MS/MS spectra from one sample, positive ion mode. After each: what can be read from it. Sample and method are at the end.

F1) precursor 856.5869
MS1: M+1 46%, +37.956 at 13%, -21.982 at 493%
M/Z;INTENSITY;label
86.0973;162;C5H12N+
146.9822;305;C2H5NaO4P+
305.9812;134;
513.2397;32;
573.4852;30;
651.5367;106;
673.5187;999;
756.5467;40;
769.4752;106;
797.5117;468;
856.5949;331;C48H84NNaO8P+ precursor
Result: [M+Na]+ of PC 40:6, C48H84NO8P. Confidence 0.94. Retention 10.1 min. Collision energy 25.

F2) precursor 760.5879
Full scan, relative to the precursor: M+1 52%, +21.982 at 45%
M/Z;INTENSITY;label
86.0973;39;
184.0740;999;C5H15NO4P+
760.5880;61;C42H83NO8P+ precursor
Result: C42H83NO8P+; most likely C42H82NO8P as [M+H]+. No structure assigned. Confidence 0.94. Retention 10.1 min. Collision energy 25.

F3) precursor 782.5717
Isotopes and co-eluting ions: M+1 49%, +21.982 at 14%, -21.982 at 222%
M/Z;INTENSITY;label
86.0973;116;C5H12N+
146.9824;276;C2H5NaO4P+
184.0741;999;
577.5211;105;C35H70NaO4+
599.5036;259;C37H68NaO4+
723.4964;181;C39H73NaO8P+ loss of C3H9N
782.5657;300;C42H82NNaO8P+ precursor
Result: The ion is C42H82NNaO8P+. Confidence 0.97. Retention 10.1 min. Collision energy 25.

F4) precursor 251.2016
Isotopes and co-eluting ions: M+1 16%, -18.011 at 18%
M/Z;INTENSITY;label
81.0710;241;C6H9+
95.0861;270;C7H11+
97.0655;129;C6H9O+
107.0862;133;C8H11+
109.1019;191;C8H13+
113.0968;123;C7H13O+
119.0863;153;C9H11+
121.1020;216;C9H13+
133.1019;145;C10H13+
135.0809;157;C9H11O+
159.1173;123;
215.1807;233;C16H23+ loss of 2 H2O
233.1911;272;C16H25O+ loss of H2O
251.2018;999;C16H27O2+ precursor
Result: The ion is C16H27O2+. Confidence 1.00. Retention 10.1 min. Collision energy 25.

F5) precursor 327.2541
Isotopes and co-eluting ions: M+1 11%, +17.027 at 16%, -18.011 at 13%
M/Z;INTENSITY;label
81.0710;258;C6H9+
83.0862;169;C6H11+
95.0864;352;C7H11+
97.1020;235;C7H13+
98.9848;129;
109.1021;321;C8H13+
111.1176;139;C8H15+
123.1175;152;C9H15+
217.1959;168;C16H25+
225.2217;145;
235.2059;129;
271.2275;290;
295.2270;150;
327.2544;999;C19H35O4+ precursor
Result: The ion is C19H35O4+. Confidence 0.97. Retention 10.1 min. Collision energy 25.

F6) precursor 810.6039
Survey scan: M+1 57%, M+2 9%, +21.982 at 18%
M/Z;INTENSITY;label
86.0973;47;C5H12N+
184.0741;999;C5H15NO4P+
810.6097;61;C46H85NO8P+ precursor
Result: C46H85NO8P+; most likely C46H84NO8P as [M+H]+. No structure assigned. Confidence 1.00. Retention 10.1 min. Collision energy 25.

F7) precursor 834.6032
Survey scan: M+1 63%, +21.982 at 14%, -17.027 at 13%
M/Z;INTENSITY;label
86.0973;53;C5H12N+
184.0741;999;C5H15NO4P+
834.6122;60;C48H85NO8P+ precursor
Result: [M+H]+ of PC 40:6, C48H84NO8P (rule-based lipid annotation). Only the total of carbons and double bonds is known. Retention 10.1 min. Collision energy 25.

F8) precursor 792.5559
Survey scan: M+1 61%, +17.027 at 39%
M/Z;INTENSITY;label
81.0708;49;C6H9+
91.0551;45;C7H7+
93.0706;32;
95.0863;59;C7H11+
109.1020;34;
119.0863;31;
131.0862;31;
341.3058;51;
504.3466;39;
651.5370;999;
Result: phosphatidylethanolamine; PE 40:6; C45H78NO8P; [M+H]+. Only the total of carbons and double bonds is known. Retention 10.2 min. Collision energy 25.

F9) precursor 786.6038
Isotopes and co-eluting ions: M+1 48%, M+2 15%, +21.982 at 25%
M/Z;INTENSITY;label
86.0973;43;C5H12N+
184.0740;999;C5H15NO4P+
786.6025;60;C44H85NO8P+ precursor
Result: The ion is C44H85NO8P+. Confidence 1.00. Retention 10.2 min. Collision energy 25.

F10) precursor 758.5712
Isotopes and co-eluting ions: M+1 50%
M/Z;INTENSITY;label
86.0973;45;C5H12N+
184.0740;999;C5H15NO4P+
758.5707;56;C42H81NO8P+ precursor
Result: [M+H]+ of PC 34:2, C42H80NO8P. Confidence 0.99. Retention 10.2 min. Collision energy 25.

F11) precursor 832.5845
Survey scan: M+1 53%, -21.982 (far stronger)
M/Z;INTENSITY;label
86.0973;155;C5H12N+
146.9823;313;C2H5NaO4P+
341.3058;61;
489.2393;37;
627.5370;80;C39H72NaO4+
649.5185;999;
773.5115;454;
832.5852;437;C46H84NNaO8P+ precursor
Result: C46H84NNaO8P+; most likely C46H84NO8P as [M+Na]+. No structure assigned. Confidence 0.97. Retention 10.2 min. Collision energy 25.

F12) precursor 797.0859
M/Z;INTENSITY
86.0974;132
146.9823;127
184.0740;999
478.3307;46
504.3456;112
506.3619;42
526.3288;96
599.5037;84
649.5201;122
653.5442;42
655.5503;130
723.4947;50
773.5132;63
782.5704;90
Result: Not annotated. Retention 10.2 min. Collision energy 25.

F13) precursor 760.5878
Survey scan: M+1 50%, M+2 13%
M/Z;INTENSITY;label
86.0973;34;
184.0741;999;C5H15NO4P+
760.5876;64;C42H83NO8P+ precursor
Result: C42H83NO8P+; most likely C42H82NO8P as [M+H]+. No structure assigned. Likely class: Glycerophospholipids. Confidence 0.94. Retention 10.3 min. Collision energy 25.

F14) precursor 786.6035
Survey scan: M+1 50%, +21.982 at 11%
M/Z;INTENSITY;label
86.0973;41;C5H12N+
184.0740;999;C5H15NO4P+
786.6038;66;C44H85NO8P+ precursor
Result: The ion is C44H85NO8P+. Likely class: Glycerophospholipids. Confidence 1.00. Retention 10.3 min. Collision energy 25.

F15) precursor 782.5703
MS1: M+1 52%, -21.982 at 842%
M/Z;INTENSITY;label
86.0974;290;C5H12N+
146.9824;976;C2H5NaO4P+
184.0741;707;
467.2555;47;
577.5213;376;C35H70NaO4+
599.5037;999;C37H68NaO4+
723.4963;730;
782.5687;880;C42H82NNaO8P+ precursor
Result: C42H82NO8P, seen as [M+Na]+: PC 34:1. Retention 10.3 min. Collision energy 25.

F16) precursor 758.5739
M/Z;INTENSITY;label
86.0973;45;C5H12N+
184.0741;999;C5H15NO4P+
185.0774;33;
758.5714;43;C42H81NO8P+ precursor
Result: [M+H]+ of PC 34:2, C42H80NO8P (rule-based lipid annotation). Only the total of carbons and double bonds is known. Retention 10.3 min. Collision energy 25.

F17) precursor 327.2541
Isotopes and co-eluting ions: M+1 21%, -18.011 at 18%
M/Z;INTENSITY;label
81.0708;303;C6H9+
83.0866;237;C6H11+
95.0865;330;C7H11+
97.1023;225;C7H13+
109.1021;249;C8H13+
111.1176;134;C8H15+
123.1175;160;C9H15+
129.0552;120;C6H9O3+
217.1958;182;
225.2224;153;C15H29O+
235.2067;119;C16H27O+ loss of C3H8O3
271.2281;292;C16H31O3+ loss of C3H4O
295.2278;200;
327.2543;999;C19H35O4+ precursor
Result: The ion is C19H35O4+. Confidence 0.97. Retention 10.3 min. Collision energy 25.

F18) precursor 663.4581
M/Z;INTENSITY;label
327.2318;80;
337.2746;71;
359.2576;36;
383.2587;36;
439.2050;182;C26H32O4P+
495.2680;999;C30H40O4P+
551.3305;730;
607.3943;478;C38H56O4P+ loss of C4H8
Result: Tris(2,4-di-tert-butylphenyl)phosphate, C42H63O4P, [M+H]+, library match (level 2). SMILES CC(C)(C)c1ccc(OP(=O)(Oc2ccc(C(C)(C)C)cc2C(C)(C)C)Oc2ccc(C(C)(C)C)cc2C(C)(C)C)c(C(C)(C)C)c1. Retention 10.3 min. Collision energy 25.

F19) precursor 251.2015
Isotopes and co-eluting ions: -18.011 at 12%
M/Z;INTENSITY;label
79.0550;113;C6H7+
81.0710;224;C6H9+
93.0707;128;C7H9+
95.0865;200;C7H11+
107.0862;124;C8H11+
109.1019;184;C8H13+
121.1021;218;C9H13+
123.1174;131;C9H15+
133.1016;123;C10H13+
135.0816;108;C9H11O+
135.1178;159;C10H15+
215.1795;234;
233.1911;270;C16H25O+ loss of H2O
251.2016;999;C16H27O2+ precursor
Result: The ion is C16H27O2+. Confidence 1.00. Retention 10.3 min. Collision energy 25.

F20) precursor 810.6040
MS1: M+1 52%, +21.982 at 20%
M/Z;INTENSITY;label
86.0974;47;C5H12N+
184.0741;999;C5H15NO4P+
810.6038;60;C46H85NO8P+ precursor
Result: C46H85NO8P+; most likely C46H84NO8P as [M+H]+. No structure assigned. Confidence 1.00. Retention 10.4 min. Collision energy 25.

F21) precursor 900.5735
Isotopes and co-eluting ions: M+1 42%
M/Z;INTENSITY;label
86.0973;142;C5H12N+
146.9825;251;C2H5NaO4P+
341.3071;66;C21H41O3+
526.3298;37;
627.5390;124;
649.5200;999;
773.5125;606;
832.5863;988;
Result: The ion is C49H84NNaO10P+. Another ion of the same compound would help confirm this. Confidence 0.94. Retention 10.4 min. Collision energy 25.

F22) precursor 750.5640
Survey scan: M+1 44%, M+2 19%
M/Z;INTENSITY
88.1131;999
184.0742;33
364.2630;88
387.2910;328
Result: No annotation. Retention 10.4 min. Collision energy 25.

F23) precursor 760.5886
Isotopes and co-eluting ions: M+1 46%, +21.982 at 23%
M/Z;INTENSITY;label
86.0973;37;
184.0741;999;C5H15NO4P+
760.5881;62;C42H83NO8P+ precursor
Result: C42H83NO8P+; most likely C42H82NO8P as [M+H]+. No structure assigned. Likely class: Glycerophospholipids. Confidence 0.94. Retention 10.4 min. Collision energy 25.

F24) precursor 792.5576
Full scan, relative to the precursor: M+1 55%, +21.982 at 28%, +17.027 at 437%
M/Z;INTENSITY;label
81.0710;43;C6H9+
91.0552;32;
95.0865;42;C7H11+
341.3057;41;
607.5600;57;
651.5377;999;
Result: [M+H]+ of PE 40:6, C45H78NO8P (rule-based lipid annotation). Retention 10.4 min. Collision energy 25.

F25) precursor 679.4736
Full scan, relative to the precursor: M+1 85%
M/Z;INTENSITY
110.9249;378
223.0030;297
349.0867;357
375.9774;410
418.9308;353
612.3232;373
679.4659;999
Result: No annotation. Retention 10.4 min. Collision energy 25.

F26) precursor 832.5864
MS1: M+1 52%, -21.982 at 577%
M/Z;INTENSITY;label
86.0974;138;C5H12N+
146.9824;275;C2H5NaO4P+
184.0742;36;
341.3062;51;
489.2386;30;
627.5381;91;
649.5192;999;
773.5120;497;
832.5859;500;C46H84NNaO8P+ precursor
Result: C46H84NNaO8P+; most likely C46H84NO8P as [M+Na]+. No structure assigned. Likely class: Glycerophospholipids. Confidence 0.97. Retention 10.4 min. Collision energy 25.

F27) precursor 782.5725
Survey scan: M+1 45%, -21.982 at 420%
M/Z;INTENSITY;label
86.0974;160;C5H12N+
146.9824;438;C2H5NaO4P+
184.0741;999;
577.5219;154;
599.5036;434;C37H68NaO4+
723.4966;331;C39H73NaO8P+ loss of C3H9N
782.5684;392;C42H82NNaO8P+ precursor
Result: The ion is C42H82NNaO8P+. Confidence 0.97. Retention 10.4 min. Collision energy 25.

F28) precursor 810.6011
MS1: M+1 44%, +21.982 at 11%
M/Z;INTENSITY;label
86.0974;85;C5H12N+
146.9824;150;
184.0741;999;C5H15NO4P+
605.5447;36;
626.5238;56;
627.5264;140;
751.5190;108;
810.5959;195;
Result: C46H85NO8P+; most likely C46H84NO8P as [M+H]+. No structure assigned. Likely class: Glycerophospholipids. Confidence 0.99. Retention 10.5 min. Collision energy 25.

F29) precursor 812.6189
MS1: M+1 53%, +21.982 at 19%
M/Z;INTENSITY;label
86.0974;47;C5H12N+
184.0742;999;C5H15NO4P+
185.0777;33;
812.6187;69;C46H87NO8P+ precursor
Result: Fragments are those of a phosphatidylcholine. Mass fits PC 38:3, C46H86NO8P, as [M+H]+. Retention 10.5 min. Collision energy 25.

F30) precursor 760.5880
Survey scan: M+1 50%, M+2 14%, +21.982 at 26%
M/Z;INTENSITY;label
86.0974;40;
184.0741;999;C5H15NO4P+
760.5894;60;C42H83NO8P+ precursor
Result: C42H83NO8P+; most likely C42H82NO8P as [M+H]+. No structure assigned. Confidence 0.94. Retention 10.5 min. Collision energy 25.

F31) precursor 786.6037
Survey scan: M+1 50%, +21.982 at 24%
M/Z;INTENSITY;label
86.0973;40;
184.0741;999;C5H15NO4P+
786.6039;68;C44H85NO8P+ precursor
Result: The ion is C44H85NO8P+. Confidence 1.00. Retention 10.5 min. Collision energy 25.

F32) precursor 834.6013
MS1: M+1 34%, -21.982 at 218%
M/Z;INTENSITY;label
86.0974;154;C5H12N+
146.9825;307;C2H5NaO4P+
184.0742;999;
207.9989;47;C3H8NNaO6P+
629.5526;113;C39H74NaO4+
650.5231;58;
651.5330;545;
747.4899;38;
775.5262;331;
834.6016;446;C46H86NNaO8P+ precursor
Result: The ion is C46H86NNaO8P+. Likely class: Glycerophospholipids. Confidence 0.90. Retention 10.5 min. Collision energy 25.

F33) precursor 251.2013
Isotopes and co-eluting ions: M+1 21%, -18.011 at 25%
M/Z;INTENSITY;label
81.0709;193;C6H9+
93.0710;137;C7H9+
95.0862;283;C7H11+
97.0660;142;C6H9O+
107.0865;150;C8H11+
109.1024;172;C8H13+
121.1020;253;C9H13+
133.1021;166;C10H13+
135.0813;154;C9H11O+
135.1178;149;C10H15+
147.1177;111;C11H15+
215.1802;257;C16H23+ loss of 2 H2O
233.1915;334;C16H25O+ loss of H2O
251.2014;999;C16H27O2+ precursor
Result: The ion is C16H27O2+. Confidence 1.00. Retention 10.5 min. Collision energy 25.

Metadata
Organism or sample type: Mus musculus
MS platform: Thermo Q Exactive Plus Orbitrap
Run details: method: positive mode, reversed phase C18; time: 16 weeks; material: liver; treatment: high-fat diet; genotype: LBP overexpression knock-in (LBP KI/KI); chromatography: Reversed phase; ACQUITY UPLC CSH C18 (100 x 2.1mm,1.7um)
Title: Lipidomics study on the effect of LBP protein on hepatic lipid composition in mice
